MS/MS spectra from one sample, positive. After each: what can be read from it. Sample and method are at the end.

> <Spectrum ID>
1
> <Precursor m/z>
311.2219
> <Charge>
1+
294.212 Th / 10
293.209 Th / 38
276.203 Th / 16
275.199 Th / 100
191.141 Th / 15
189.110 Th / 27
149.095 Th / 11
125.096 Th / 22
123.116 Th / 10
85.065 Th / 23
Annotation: The ion is C18H31O4+. This ion alone may not settle the call. Retention time: 285 s.
Peak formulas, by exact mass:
- 85.065 C5H9O+
- 123.116 C9H15+
- 125.096 C8H13O+
- 275.199 C18H27O2+
- 293.209 C18H29O3+

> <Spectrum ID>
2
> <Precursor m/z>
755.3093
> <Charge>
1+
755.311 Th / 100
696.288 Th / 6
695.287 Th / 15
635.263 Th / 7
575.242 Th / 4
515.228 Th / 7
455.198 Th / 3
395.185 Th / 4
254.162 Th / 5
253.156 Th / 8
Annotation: The ion is C34H52NaO17+. Likely class: Prenol lipids. Retention time: 286 s.
Peak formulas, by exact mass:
- 253.156 C16H22NaO+
- 254.162 C16H23NaO+•
- 395.185 C24H27O5+
- 515.228 C19H40NaO14+
- 575.242 C28H40NaO11+
- 635.263 C30H44NaO13+
- 695.287 C32H48NaO15+
- 755.311 C34H52NaO17+ (precursor)

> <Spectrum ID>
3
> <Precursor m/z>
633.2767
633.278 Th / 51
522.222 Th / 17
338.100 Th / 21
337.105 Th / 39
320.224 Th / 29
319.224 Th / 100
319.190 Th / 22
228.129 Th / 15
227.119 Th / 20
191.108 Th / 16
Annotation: Unassigned. Retention time: 291 s.

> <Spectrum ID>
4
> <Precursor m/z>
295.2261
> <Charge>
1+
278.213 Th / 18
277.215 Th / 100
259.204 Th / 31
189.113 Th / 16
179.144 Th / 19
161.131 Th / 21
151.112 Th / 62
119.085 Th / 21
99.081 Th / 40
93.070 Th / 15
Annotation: The ion is C18H31O3+. Retention time: 292 s.
Peak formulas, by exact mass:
- 93.070 C7H9+
- 99.081 C6H11O+
- 119.085 C9H11+
- 151.112 C10H15O+
- 259.204 C18H27O+
- 277.215 C18H29O2+

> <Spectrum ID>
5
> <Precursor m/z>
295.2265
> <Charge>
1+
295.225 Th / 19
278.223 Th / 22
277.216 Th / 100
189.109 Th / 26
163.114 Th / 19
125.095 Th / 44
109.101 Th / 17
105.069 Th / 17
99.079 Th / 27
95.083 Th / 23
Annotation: The ion is C18H31O3+. Retention time: 293 s.
Peak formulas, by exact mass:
- 99.079 C6H11O+
- 105.069 C8H9+
- 109.101 C8H13+
- 125.095 C8H13O+
- 277.216 C18H29O2+
- 278.223 C18H30O2+•
- 295.225 C18H31O3+ (precursor)

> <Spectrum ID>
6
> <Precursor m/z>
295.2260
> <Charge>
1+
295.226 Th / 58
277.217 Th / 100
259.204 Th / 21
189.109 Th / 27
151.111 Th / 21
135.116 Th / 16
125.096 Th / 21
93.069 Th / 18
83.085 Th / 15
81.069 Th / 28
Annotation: The ion is C18H31O3+. Retention time: 298 s.
Peak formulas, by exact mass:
- 81.069 C6H9+
- 83.085 C6H11+
- 93.069 C7H9+
- 125.096 C8H13O+
- 135.116 C10H15+
- 151.111 C10H15O+
- 259.204 C18H27O+
- 277.217 C18H29O2+
- 295.226 C18H31O3+ (precursor)

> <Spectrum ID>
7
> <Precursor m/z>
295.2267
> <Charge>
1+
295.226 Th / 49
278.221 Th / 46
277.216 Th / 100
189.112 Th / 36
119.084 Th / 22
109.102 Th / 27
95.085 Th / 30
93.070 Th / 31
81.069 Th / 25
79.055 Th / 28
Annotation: The ion is C18H31O3+. Retention time: 299 s.
Peak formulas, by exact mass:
- 81.069 C6H9+
- 93.070 C7H9+
- 95.085 C7H11+
- 109.102 C8H13+
- 119.084 C9H11+
- 277.216 C18H29O2+
- 295.226 C18H31O3+ (precursor)

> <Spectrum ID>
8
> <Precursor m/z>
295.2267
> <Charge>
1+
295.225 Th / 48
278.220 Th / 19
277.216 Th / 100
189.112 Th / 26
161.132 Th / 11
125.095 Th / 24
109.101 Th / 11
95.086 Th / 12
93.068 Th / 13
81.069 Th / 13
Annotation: The ion is C18H31O3+. Retention time: 306 s.
Peak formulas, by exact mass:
- 81.069 C6H9+
- 95.086 C7H11+
- 109.101 C8H13+
- 125.095 C8H13O+
- 161.132 C12H17+
- 277.216 C18H29O2+
- 295.225 C18H31O3+ (precursor)

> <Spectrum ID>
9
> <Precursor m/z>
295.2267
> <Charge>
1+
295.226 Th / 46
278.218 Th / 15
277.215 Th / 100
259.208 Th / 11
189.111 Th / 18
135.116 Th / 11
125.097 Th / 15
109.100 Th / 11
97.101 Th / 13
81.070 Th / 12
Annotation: The ion is C18H31O3+. Retention time: 307 s.
Peak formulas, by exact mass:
- 81.070 C6H9+
- 97.101 C7H13+
- 109.100 C8H13+
- 135.116 C10H15+
- 277.215 C18H29O2+
- 295.226 C18H31O3+ (precursor)

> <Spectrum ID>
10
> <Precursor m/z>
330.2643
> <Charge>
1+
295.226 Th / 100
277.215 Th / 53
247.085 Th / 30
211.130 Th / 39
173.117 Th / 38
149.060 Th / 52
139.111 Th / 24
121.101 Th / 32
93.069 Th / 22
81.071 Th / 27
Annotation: The ion is C18H36NO4+. Retention time: 308 s.
Peak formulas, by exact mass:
- 81.071 C6H9+
- 93.069 C7H9+
- 121.101 C9H13+
- 139.111 C9H15O+
- 149.060 C9H9O2+
- 173.117 C9H17O3+
- 277.215 C18H29O2+
- 295.226 C18H31O3+

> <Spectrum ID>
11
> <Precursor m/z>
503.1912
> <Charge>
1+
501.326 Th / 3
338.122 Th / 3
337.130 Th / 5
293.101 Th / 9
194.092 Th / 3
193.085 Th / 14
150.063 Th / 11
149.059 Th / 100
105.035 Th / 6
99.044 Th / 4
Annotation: Ion C26H31O10+, likely [M+H]+ of C26H30O10; structure open. Likely class: Benzene and substituted derivatives. Retention time: 325 s.
Chance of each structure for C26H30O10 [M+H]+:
- O=C(CCC(=O)OCCOCCOC(=O)c1ccccc1)OCCOCCOC(=O)c1ccccc1 (in silico) (0.22)
- not listed (0.78)
Peak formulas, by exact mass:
- 149.059 C9H9O2+
- 193.085 C11H13O3+
- 293.101 C15H17O6+

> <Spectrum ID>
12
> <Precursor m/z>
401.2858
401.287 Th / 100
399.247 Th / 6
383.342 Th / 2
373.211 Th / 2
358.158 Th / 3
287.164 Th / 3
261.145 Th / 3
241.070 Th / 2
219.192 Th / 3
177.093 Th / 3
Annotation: Unknown. Retention time: 332 s.

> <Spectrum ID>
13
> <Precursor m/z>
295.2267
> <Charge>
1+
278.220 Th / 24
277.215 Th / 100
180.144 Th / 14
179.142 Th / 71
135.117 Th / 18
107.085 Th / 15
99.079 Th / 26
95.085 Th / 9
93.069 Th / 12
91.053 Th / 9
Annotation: Level 3: C18H30O3 | [M+H]+ | FA 18:3;O or isomer. The places of the oxygens and of any double bond are not determined. (fatty acid). Retention time: 355 s.
Peak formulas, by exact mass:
- 93.069 C7H9+
- 95.085 C7H11+
- 99.079 C6H11O+
- 107.085 C8H11+
- 135.117 C10H15+
- 179.142 C12H19O+
- 277.215 C18H29O2+

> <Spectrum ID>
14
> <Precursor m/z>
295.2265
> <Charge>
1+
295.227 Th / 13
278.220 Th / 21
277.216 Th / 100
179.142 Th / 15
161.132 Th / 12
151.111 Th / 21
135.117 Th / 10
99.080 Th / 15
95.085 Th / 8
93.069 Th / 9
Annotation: Tentative: FA 18:3;O (C18H30O3, [M+H]+). Class: fatty acid. Retention time: 359 s.
Peak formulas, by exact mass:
- 93.069 C7H9+
- 95.085 C7H11+
- 99.080 C6H11O+
- 135.117 C10H15+
- 151.111 C10H15O+
- 161.132 C12H17+
- 179.142 C12H19O+
- 277.216 C18H29O2+
- 295.227 C18H31O3+ (precursor)

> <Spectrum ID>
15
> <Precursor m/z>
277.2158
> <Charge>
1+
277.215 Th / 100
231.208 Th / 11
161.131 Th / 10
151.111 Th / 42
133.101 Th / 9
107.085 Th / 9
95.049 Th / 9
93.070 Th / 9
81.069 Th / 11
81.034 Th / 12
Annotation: The ion is C18H29O2+. Retention time: 361 s.
Peak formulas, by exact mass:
- 81.034 C5H5O+
- 81.069 C6H9+
- 93.070 C7H9+
- 95.049 C6H7O+
- 107.085 C8H11+
- 133.101 C10H13+
- 151.111 C10H15O+
- 161.131 C12H17+
- 277.215 C18H29O2+ (precursor)

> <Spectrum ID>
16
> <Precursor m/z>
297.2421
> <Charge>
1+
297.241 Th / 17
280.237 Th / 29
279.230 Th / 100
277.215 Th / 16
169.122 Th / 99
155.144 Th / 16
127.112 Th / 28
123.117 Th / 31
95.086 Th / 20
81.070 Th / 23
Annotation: The ion is C18H33O3+. Retention time: 374 s.
Peak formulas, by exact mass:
- 81.070 C6H9+
- 95.086 C7H11+
- 123.117 C9H15+
- 155.144 C10H19O+
- 169.122 C10H17O2+
- 279.230 C18H31O2+
- 297.241 C18H33O3+ (precursor)

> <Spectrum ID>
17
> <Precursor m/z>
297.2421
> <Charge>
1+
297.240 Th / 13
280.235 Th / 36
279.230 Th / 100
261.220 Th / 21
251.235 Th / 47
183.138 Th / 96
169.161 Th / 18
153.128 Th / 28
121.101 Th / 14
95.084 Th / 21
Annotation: The ion is C18H33O3+. Retention time: 377 s.
Peak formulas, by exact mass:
- 95.084 C7H11+
- 121.101 C9H13+
- 153.128 C10H17O+
- 183.138 C11H19O2+
- 251.235 C17H31O+
- 261.220 C18H29O+
- 279.230 C18H31O2+
- 297.240 C18H33O3+ (precursor)

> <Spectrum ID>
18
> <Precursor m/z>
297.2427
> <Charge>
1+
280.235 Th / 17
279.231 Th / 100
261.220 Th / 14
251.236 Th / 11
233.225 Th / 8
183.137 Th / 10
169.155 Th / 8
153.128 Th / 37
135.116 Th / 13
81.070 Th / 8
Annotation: Ion C18H33O3+, likely [M+H]+ of C18H32O3; structure open. Retention time: 378 s.
Peak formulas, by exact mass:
- 81.070 C6H9+
- 135.116 C10H15+
- 153.128 C10H17O+
- 183.137 C11H19O2+
- 233.225 C17H29+
- 251.236 C17H31O+
- 261.220 C18H29O+
- 279.231 C18H31O2+

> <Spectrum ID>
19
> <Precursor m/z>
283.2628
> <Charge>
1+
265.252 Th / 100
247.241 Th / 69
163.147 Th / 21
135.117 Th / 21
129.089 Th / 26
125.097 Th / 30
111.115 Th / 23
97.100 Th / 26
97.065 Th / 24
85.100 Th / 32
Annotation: The ion is C18H35O2+. Retention time: 383 s.
Peak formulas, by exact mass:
- 85.100 C6H13+
- 97.065 C6H9O+
- 97.100 C7H13+
- 135.117 C10H15+
- 247.241 C18H31+
- 265.252 C18H33O+

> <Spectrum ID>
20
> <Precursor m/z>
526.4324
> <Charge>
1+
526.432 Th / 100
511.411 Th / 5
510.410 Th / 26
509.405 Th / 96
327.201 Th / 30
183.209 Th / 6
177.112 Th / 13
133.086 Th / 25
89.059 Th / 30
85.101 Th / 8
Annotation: Ion C27H60NO8+, likely [M+NH4]+ of C27H56O8; structure open. Likely class: Organooxygen compounds. Retention time: 395 s.
Chance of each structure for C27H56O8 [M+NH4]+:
- CCCCCCCCCCCCCOCCOCCOCCOCCOCCOCCOCCO (0.23)
- CC(C)CCCCCCCCCCOCCOCCOCCOCCOCCOCCOCCO (0.16)
- not listed (0.61)
Peak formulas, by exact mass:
- 85.101 C6H13+
- 327.201 C14H31O8+
- 509.405 C27H57O8+
- 526.432 C27H60NO8+ (precursor)

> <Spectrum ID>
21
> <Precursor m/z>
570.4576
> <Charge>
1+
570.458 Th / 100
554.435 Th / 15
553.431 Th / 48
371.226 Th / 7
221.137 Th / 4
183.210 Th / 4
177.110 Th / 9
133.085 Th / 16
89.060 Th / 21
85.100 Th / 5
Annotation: Ion C29H64NO9+, likely [M+NH4]+ of C29H60O9; structure open. Likely class: Organooxygen compounds. Retention time: 398 s.
Chance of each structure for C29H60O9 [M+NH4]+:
- CCCCCCCCCCCCCOCCOCCOCCOCCOCCOCCOCCOCCO (0.33)
- CC(C)CCCCCCCCCCOCCOCCOCCOCCOCCOCCOCCOCCO (0.07)
- not listed (0.60)
Peak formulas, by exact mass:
- 85.100 C6H13+
- 89.060 C4H9O2+
- 133.085 C6H13O3+
- 183.210 C13H27+
- 221.137 C10H21O5+
- 371.226 C16H35O9+
- 553.431 C29H61O9+
- 570.458 C29H64NO9+ (precursor)

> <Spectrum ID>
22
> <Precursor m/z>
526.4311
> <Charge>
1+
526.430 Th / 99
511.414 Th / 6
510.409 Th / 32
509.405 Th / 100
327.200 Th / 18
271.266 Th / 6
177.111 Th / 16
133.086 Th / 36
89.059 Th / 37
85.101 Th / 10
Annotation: Ion C27H60NO8+, likely [M+NH4]+ of C27H56O8; structure open. Likely class: Organooxygen compounds. Retention time: 399 s.
Chance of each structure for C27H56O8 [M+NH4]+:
- CCCCCCCCCCCCCOCCOCCOCCOCCOCCOCCOCCO (0.23)
- CC(C)CCCCCCCCCCOCCOCCOCCOCCOCCOCCOCCO (0.16)
- not listed (0.61)
Peak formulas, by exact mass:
- 85.101 C6H13+
- 327.200 C14H31O8+
- 509.405 C27H57O8+
- 526.430 C27H60NO8+ (precursor)

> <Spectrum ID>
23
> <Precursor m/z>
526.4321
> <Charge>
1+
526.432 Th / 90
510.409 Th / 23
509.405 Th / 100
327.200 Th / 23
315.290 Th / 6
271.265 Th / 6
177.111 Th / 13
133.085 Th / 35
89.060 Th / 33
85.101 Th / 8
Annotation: Ion C27H60NO8+, likely [M+NH4]+ of C27H56O8; structure open. Likely class: Organooxygen compounds. Retention time: 400 s.
Chance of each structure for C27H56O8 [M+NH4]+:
- CCCCCCCCCCCCCOCCOCCOCCOCCOCCOCCOCCO (0.23)
- CC(C)CCCCCCCCCCOCCOCCOCCOCCOCCOCCOCCO (0.16)
- not listed (0.61)
Peak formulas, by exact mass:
- 85.101 C6H13+
- 327.200 C14H31O8+
- 509.405 C27H57O8+
- 526.432 C27H60NO8+ (precursor)

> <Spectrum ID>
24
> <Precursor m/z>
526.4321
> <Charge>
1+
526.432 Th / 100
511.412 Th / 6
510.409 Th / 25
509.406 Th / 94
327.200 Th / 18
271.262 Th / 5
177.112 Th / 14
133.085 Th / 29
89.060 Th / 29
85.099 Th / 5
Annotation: Ion C27H60NO8+, likely [M+NH4]+ of C27H56O8; structure open. Likely class: Organooxygen compounds. Retention time: 401 s.
Chance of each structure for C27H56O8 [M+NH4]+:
- CCCCCCCCCCCCCOCCOCCOCCOCCOCCOCCOCCO (0.23)
- CC(C)CCCCCCCCCCOCCOCCOCCOCCOCCOCCOCCO (0.16)
- not listed (0.61)
Peak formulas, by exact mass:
- 271.262 C17H35O2+
- 327.200 C14H31O8+
- 509.406 C27H57O8+
- 526.432 C27H60NO8+ (precursor)

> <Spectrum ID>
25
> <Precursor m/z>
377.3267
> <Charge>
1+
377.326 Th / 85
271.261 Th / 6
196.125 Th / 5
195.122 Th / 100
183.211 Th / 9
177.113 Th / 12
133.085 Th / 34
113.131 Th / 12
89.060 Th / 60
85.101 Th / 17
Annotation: Ion C21H45O5+, likely [M+H]+ of C21H44O5; structure open. Likely class: Organooxygen compounds. Retention time: 401 s.
Chance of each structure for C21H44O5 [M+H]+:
- 2-[2-[2-(2-tridecoxyethoxy)ethoxy]ethoxy]ethanol, CCCCCCCCCCCCCOCCOCCOCCOCCO (0.43)
- 2-[2-[2-[2-(11-methyldodecoxy)ethoxy]ethoxy]ethoxy]ethanol, CC(C)CCCCCCCCCCOCCOCCOCCOCCO (0.05)
- not listed (0.52)
Peak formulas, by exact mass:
- 85.101 C6H13+
- 183.211 C13H27+
- 195.122 C8H19O5+
- 377.326 C21H45O5+ (precursor)

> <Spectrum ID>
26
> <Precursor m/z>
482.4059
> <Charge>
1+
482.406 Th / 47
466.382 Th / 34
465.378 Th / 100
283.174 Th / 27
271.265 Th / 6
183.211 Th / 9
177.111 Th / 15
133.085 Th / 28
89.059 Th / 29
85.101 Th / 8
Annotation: Ion C25H56NO7+, likely [M+NH4]+ of C25H52O7; structure open. Likely class: Organooxygen compounds. Retention time: 402 s.
Chance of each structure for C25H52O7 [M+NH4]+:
- CCCCCCCCCCCCCOCCOCCOCCOCCOCCOCCO (0.33)
- CC(C)CCCCCCCCCCOCCOCCOCCOCCOCCOCCO (0.15)
- not listed (0.52)
Peak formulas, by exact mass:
- 85.101 C6H13+
- 183.211 C13H27+
- 283.174 C12H27O7+
- 465.378 C25H53O7+
- 482.406 C25H56NO7+ (precursor)

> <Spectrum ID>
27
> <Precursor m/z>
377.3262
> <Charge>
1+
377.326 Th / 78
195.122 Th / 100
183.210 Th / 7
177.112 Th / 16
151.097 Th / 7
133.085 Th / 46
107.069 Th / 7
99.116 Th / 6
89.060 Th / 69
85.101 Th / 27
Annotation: Ion C21H45O5+, likely [M+H]+ of C21H44O5; structure open. Likely class: Organooxygen compounds. Retention time: 402 s.
Chance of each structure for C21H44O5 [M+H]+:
- 2-[2-[2-(2-tridecoxyethoxy)ethoxy]ethoxy]ethanol, CCCCCCCCCCCCCOCCOCCOCCOCCO (0.43)
- 2-[2-[2-[2-(11-methyldodecoxy)ethoxy]ethoxy]ethoxy]ethanol, CC(C)CCCCCCCCCCOCCOCCOCCOCCO (0.05)
- not listed (0.52)
Peak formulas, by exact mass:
- 85.101 C6H13+
- 99.116 C7H15+
- 107.069 C4H11O3+
- 151.097 C6H15O4+
- 183.210 C13H27+
- 195.122 C8H19O5+
- 377.326 C21H45O5+ (precursor)

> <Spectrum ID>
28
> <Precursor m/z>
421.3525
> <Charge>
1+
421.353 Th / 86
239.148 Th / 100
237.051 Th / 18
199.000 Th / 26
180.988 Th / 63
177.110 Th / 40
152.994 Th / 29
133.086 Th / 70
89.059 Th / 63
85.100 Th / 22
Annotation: Ion C23H49O6+, likely [M+H]+ of C23H48O6; structure open. Likely class: Organooxygen compounds. Retention time: 403 s.
Chance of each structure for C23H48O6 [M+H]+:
- 2-[2-[2-[2-(2-tridecoxyethoxy)ethoxy]ethoxy]ethoxy]ethanol, CCCCCCCCCCCCCOCCOCCOCCOCCOCCO (0.26)
- not listed (0.74)
Peak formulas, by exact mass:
- 85.100 C6H13+
- 239.148 C10H23O6+
- 421.353 C23H49O6+ (precursor)

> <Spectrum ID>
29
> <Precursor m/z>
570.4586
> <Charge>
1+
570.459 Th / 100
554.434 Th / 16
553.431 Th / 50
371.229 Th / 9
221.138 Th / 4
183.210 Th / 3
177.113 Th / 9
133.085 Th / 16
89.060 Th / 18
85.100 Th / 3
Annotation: Ion C29H64NO9+, likely [M+NH4]+ of C29H60O9; structure open. Likely class: Organooxygen compounds. Retention time: 405 s.
Chance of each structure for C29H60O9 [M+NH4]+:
- CCCCCCCCCCCCCOCCOCCOCCOCCOCCOCCOCCOCCO (0.33)
- CC(C)CCCCCCCCCCOCCOCCOCCOCCOCCOCCOCCOCCO (0.07)
- not listed (0.60)
Peak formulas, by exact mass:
- 85.100 C6H13+
- 89.060 C4H9O2+
- 133.085 C6H13O3+
- 183.210 C13H27+
- 221.138 C10H21O5+
- 553.431 C29H61O9+
- 570.459 C29H64NO9+ (precursor)

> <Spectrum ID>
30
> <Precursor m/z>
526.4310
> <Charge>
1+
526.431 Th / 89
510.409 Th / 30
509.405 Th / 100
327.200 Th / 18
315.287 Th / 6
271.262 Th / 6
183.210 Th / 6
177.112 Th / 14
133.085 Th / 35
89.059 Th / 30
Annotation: Ion C27H60NO8+, likely [M+NH4]+ of C27H56O8; structure open. Likely class: Organooxygen compounds. Retention time: 406 s.
Chance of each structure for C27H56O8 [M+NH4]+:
- CCCCCCCCCCCCCOCCOCCOCCOCCOCCOCCOCCO (0.23)
- CC(C)CCCCCCCCCCOCCOCCOCCOCCOCCOCCOCCO (0.16)
- not listed (0.61)
Peak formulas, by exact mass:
- 183.210 C13H27+
- 271.262 C17H35O2+
- 327.200 C14H31O8+
- 509.405 C27H57O8+
- 526.431 C27H60NO8+ (precursor)

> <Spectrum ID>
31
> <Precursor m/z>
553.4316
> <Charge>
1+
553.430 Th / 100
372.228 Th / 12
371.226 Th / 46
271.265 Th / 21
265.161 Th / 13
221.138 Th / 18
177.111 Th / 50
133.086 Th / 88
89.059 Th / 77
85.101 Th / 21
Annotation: Ion C29H61O9+, likely [M+H]+ of C29H60O9; structure open. Likely class: Organooxygen compounds. Retention time: 406 s.
Chance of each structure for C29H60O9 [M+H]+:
- CCCCCCCCCCCCCOCCOCCOCCOCCOCCOCCOCCOCCO (0.36)
- CC(C)CCCCCCCCCCOCCOCCOCCOCCOCCOCCOCCOCCO (0.05)
- not listed (0.59)
Peak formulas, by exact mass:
- 85.101 C6H13+
- 89.059 C4H9O2+
- 133.086 C6H13O3+
- 177.111 C8H17O4+
- 221.138 C10H21O5+
- 371.226 C16H35O9+
- 553.430 C29H61O9+ (precursor)

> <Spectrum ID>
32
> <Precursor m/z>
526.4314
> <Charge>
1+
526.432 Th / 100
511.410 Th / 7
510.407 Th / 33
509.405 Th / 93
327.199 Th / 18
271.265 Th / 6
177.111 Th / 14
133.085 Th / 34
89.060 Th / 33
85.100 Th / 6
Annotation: Ion C27H60NO8+, likely [M+NH4]+ of C27H56O8; structure open. Likely class: Organooxygen compounds. Retention time: 407 s.
Chance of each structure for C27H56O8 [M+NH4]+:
- CCCCCCCCCCCCCOCCOCCOCCOCCOCCOCCOCCO (0.23)
- CC(C)CCCCCCCCCCOCCOCCOCCOCCOCCOCCOCCO (0.16)
- not listed (0.61)
Peak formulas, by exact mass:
- 85.100 C6H13+
- 327.199 C14H31O8+
- 509.405 C27H57O8+
- 526.432 C27H60NO8+ (precursor)

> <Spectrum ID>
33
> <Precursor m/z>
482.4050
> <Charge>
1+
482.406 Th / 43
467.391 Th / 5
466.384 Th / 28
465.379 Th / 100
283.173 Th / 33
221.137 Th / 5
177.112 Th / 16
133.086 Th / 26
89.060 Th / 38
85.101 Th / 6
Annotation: Ion C25H56NO7+, likely [M+NH4]+ of C25H52O7; structure open. Likely class: Organooxygen compounds. Retention time: 407 s.
Chance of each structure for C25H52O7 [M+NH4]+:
- CCCCCCCCCCCCCOCCOCCOCCOCCOCCOCCO (0.33)
- CC(C)CCCCCCCCCCOCCOCCOCCOCCOCCOCCO (0.15)
- not listed (0.52)
Peak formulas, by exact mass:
- 85.101 C6H13+
- 283.173 C12H27O7+
- 465.379 C25H53O7+
- 482.406 C25H56NO7+ (precursor)

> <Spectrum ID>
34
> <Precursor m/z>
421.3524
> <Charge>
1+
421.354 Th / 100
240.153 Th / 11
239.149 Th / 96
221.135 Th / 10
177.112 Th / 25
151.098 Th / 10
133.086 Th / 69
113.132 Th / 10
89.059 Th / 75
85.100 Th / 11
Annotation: Level 3: related to the [M+H]+ ion of Laureth-5, CCCCCCCCCCCCOCCOCCOCCOCCOCCO, with +CH2 (+14.0157 Da). (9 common, 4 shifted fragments) So [M+H]+ of C23H48O6. Most simply one more CH2 (methylated form or homolog), position undetermined. The scaffold is a hypothesis. Retention time: 408 s.
Peak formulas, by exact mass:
- 85.100 C6H13+
- 113.132 C8H17+
- 239.149 C10H23O6+
- 421.354 C23H49O6+ (precursor)

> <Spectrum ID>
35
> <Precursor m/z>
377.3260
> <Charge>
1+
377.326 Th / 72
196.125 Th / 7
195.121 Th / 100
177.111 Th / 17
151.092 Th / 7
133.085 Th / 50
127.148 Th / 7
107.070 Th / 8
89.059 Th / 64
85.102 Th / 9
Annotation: Ion C21H45O5+, likely [M+H]+ of C21H44O5; structure open. Likely class: Organooxygen compounds. Retention time: 409 s.
Chance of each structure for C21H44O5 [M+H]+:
- 2-[2-[2-(2-tridecoxyethoxy)ethoxy]ethoxy]ethanol, CCCCCCCCCCCCCOCCOCCOCCOCCO (0.43)
- 2-[2-[2-[2-(11-methyldodecoxy)ethoxy]ethoxy]ethoxy]ethanol, CC(C)CCCCCCCCCCOCCOCCOCCOCCO (0.05)
- not listed (0.52)
Peak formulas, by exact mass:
- 107.070 C4H11O3+
- 127.148 C9H19+
- 195.121 C8H19O5+
- 377.326 C21H45O5+ (precursor)

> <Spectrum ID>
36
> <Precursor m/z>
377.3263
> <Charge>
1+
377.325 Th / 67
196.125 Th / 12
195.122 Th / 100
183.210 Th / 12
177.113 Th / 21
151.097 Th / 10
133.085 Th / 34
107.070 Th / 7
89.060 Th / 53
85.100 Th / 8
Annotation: Ion C21H45O5+, likely [M+H]+ of C21H44O5; structure open. Likely class: Organooxygen compounds. Retention time: 409 s.
Chance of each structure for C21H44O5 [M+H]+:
- 2-[2-[2-(2-tridecoxyethoxy)ethoxy]ethoxy]ethanol, CCCCCCCCCCCCCOCCOCCOCCOCCO (0.43)
- 2-[2-[2-[2-(11-methyldodecoxy)ethoxy]ethoxy]ethoxy]ethanol, CC(C)CCCCCCCCCCOCCOCCOCCOCCO (0.05)
- not listed (0.52)
Peak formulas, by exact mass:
- 85.100 C6H13+
- 107.070 C4H11O3+
- 151.097 C6H15O4+
- 183.210 C13H27+
- 195.122 C8H19O5+
- 377.325 C21H45O5+ (precursor)

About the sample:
Organism: Homo sapiens
Acquired on: maXis
Sample: material: feces
Data set: Danone fermentation study
